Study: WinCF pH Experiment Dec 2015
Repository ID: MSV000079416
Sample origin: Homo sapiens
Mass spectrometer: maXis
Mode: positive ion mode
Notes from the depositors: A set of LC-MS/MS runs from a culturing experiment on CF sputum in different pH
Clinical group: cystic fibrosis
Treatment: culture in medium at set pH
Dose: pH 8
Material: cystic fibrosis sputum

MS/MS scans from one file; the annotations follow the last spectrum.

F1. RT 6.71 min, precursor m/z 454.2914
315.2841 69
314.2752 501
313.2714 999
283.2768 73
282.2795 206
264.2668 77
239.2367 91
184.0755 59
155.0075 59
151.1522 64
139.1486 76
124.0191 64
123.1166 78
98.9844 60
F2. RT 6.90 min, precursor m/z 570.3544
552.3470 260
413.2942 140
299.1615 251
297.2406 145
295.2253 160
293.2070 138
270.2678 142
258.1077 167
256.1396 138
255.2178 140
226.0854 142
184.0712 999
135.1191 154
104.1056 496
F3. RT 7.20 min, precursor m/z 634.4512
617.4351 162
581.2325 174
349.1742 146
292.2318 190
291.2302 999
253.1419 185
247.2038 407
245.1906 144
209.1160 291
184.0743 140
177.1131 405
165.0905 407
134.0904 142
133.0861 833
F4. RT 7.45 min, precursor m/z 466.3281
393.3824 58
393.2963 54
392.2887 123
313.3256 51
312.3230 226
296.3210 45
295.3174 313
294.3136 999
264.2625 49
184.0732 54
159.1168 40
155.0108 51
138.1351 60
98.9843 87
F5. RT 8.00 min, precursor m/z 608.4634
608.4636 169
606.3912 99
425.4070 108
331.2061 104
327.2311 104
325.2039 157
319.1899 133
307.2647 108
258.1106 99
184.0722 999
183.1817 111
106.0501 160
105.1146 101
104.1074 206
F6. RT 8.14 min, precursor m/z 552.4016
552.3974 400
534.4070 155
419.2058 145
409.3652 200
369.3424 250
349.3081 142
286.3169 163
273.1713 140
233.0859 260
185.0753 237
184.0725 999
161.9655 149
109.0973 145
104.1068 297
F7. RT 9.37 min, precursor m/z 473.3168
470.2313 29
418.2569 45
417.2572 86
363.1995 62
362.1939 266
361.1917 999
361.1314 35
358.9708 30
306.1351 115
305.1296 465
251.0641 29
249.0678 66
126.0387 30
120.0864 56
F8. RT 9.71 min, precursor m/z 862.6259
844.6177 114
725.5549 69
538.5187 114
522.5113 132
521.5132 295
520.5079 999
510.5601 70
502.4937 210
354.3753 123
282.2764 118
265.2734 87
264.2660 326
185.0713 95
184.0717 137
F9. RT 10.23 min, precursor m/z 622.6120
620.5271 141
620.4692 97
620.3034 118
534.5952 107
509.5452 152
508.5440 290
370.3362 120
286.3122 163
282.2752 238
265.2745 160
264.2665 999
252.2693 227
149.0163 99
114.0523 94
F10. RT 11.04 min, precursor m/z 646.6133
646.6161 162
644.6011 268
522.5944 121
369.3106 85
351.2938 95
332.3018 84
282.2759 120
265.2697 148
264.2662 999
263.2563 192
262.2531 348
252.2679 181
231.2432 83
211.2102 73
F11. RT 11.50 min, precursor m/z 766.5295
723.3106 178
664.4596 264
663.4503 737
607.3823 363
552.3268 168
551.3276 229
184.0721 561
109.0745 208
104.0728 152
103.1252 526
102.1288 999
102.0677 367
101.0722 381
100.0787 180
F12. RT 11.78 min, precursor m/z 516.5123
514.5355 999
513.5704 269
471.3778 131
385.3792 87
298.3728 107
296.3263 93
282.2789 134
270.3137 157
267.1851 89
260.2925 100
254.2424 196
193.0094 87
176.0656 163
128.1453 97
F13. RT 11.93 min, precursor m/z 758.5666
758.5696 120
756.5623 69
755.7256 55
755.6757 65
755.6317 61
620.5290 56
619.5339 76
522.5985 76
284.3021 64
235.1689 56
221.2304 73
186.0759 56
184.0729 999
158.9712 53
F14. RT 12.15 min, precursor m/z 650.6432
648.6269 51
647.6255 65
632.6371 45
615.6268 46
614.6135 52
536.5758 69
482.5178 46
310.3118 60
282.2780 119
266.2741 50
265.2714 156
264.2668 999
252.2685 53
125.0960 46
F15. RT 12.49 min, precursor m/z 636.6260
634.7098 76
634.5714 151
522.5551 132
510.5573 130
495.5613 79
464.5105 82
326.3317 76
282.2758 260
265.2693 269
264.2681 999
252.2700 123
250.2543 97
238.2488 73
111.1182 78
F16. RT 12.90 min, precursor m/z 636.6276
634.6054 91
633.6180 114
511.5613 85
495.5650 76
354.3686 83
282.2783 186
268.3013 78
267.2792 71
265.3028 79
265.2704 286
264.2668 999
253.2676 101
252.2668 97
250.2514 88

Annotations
F1 (454.2914): Ion formula C21H45NO7P+; adduct and structure open.
Peak assignments: 313.2714 C19H37O3+ loss of C2H8NO4P; 282.2795 C18H36NO+ loss of C3H9O6P; 264.2668 C18H34N+ loss of C3H11O7P; 239.2367 C16H31O+; 139.1486 C10H19+; 123.1166 C9H15+; 98.9844 H4O4P+
F2 (570.3544): lysophosphatidylcholine; LPC 22:5; C30H52NO7P; [M+H]+.
Peak assignments: 297.2406 C18H33O3+; 295.2253 C18H31O3+; 258.1077 C8H21NO6P+; 226.0854 C14H12NO2+; 104.1056 C5H14NO+
F3 (634.4512): Ion formula C33H64NO10+; adduct and structure open.
Peak assignments: 291.2302 C19H31O2+; 253.1419 C14H21O4+; 247.2038 C17H27O+; 245.1906 C17H25O+; 209.1160 C12H17O3+; 177.1131 C11H15NO+•; 165.0905 C10H13O2+; 133.0861 C6H13O3+
F4 (466.3281): Likely formula C23H48NO6P ([M+H]+, ion C23H49NO6P+). Class: Glycerophospholipids.
Peak assignments: 392.2887 C20H43NO4P+ loss of C3H6O2; 312.3230 C20H42NO+ loss of C3H7O5P; 294.3136 C20H40N+ loss of C3H9O6P; 159.1168 C12H15+; 155.0108 C3H8O5P+; 98.9843 H4O4P+
Structure candidates for C23H48NO6P [M+H]+, most likely first: CCCCCCCCC=CCCCCCCCCNCCOP(=O)(O)OCC(O)CO (in silico) (0.09); something else (0.91)
F5 (608.4634): Lipid: LPC 24:0 (C32H66NO7P, [M+H]+).
Peak assignments: 608.4636 C32H67NO7P+ (precursor); 327.2311 C22H31O2+; 319.1899 C19H27O4+; 106.0501 C3H8NO3+; 104.1074 C5H14NO+
F6 (552.4016): Level 3: LPC 20:0 | C28H58NO7P | [M+H]+.
Peak assignments: 552.3974 C28H59NO7P+ (precursor); 409.3652 C26H49O3+ loss of C2H10NO4P; 273.1713 C17H23NO2+•; 104.1068 C5H14NO+
F7 (473.3168): Likely formula C29H45O3P ([M+H]+, ion C29H46O3P+). Class: Benzene and substituted derivatives.
Peak assignments: 361.1917 C21H30O3P+ loss of C8H16; 305.1296 C17H22O3P+ loss of C12H24
Structure candidates for C29H45O3P [M+H]+, most likely first: CC(C)(C)c1ccc(OP(C)(=O)Oc2ccc(C(C)(C)C)cc2C(C)(C)C)c(C(C)(C)C)c1 (0.25); bis(2,4-ditert-butylphenyl) methyl phosphite, COP(Oc1ccc(C(C)(C)C)cc1C(C)(C)C)Oc1ccc(C(C)(C)C)cc1C(C)(C)C (0.14); Cc1cc(C(C)(C)C)c(OP(O)Oc2ccc(C(C)(C)C)cc2C(C)(C)C)c(C(C)(C)C)c1 (0.11); something else (0.50)
F8 (862.6259): C46H87NO13, [M+H]+: Hex2Cer 18:1;O2/16:0 or an isomer (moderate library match). Belongs to dihexosylceramide.
Peak assignments: 538.5187 C34H68NO3+; 520.5079 C34H66NO2+; 502.4937 C34H64NO+; 282.2764 C18H36NO+; 264.2660 C18H34N+
F9 (622.6120): Level 3: Cer 18:1;O2/22:0 | C40H79NO3 | [M+H]+.
Peak assignments: 534.5952 C37H76N+ loss of C3H4O3; 508.5440 C34H70NO+ loss of C6H10O2; 264.2665 C18H34N+; 252.2693 C17H34N+
F10 (646.6133): Lipid: Cer 42:3;O2 (C42H79NO3, [M+H]+).
Peak assignments: 646.6161 C42H80NO3+ (precursor); 522.5944 C36H76N+ loss of C6H4O3; 264.2662 C18H34N+; 262.2531 C18H32N+; 252.2679 C17H34N+
F11 (766.5295): Formula only (level 4): ion C43H77NO8P+; adduct uncertain.
Peak assignments: 664.4596 C42H65O4P+•; 663.4503 C42H64O4P+ loss of CH13NO4
F12 (516.5123): Not annotated.
F13 (758.5666): Lipid: PC 34:2 (C42H80NO8P, [M+H]+).
Peak assignments: 522.5985 C36H76N+; 235.1689 C15H23O2+
F14 (650.6432): Level 3: Cer 18:1;O2/24:0 | C42H83NO3 | [M+H]+. Double-bond positions are not determined.
Peak assignments: 536.5758 C36H74NO+ loss of C6H10O2; 282.2780 C18H36NO+; 264.2668 C18H34N+; 252.2685 C17H34N+; 125.0960 C8H13O+
F15 (636.6260): Level 3: Cer 18:1;O2/23:0 | C41H81NO3 | [M+H]+. Double-bond positions are not determined.
Peak assignments: 522.5551 C35H72NO+ loss of C6H10O2; 510.5573 C34H72NO+ loss of C7H10O2; 264.2681 C18H34N+
F16 (636.6276): Lipid: Cer 18:1;O2/23:0 (C41H81NO3, [M+H]+).
Peak assignments: 282.2783 C18H36NO+; 264.2668 C18H34N+; 252.2668 C17H34N+; 250.2514 C17H32N+
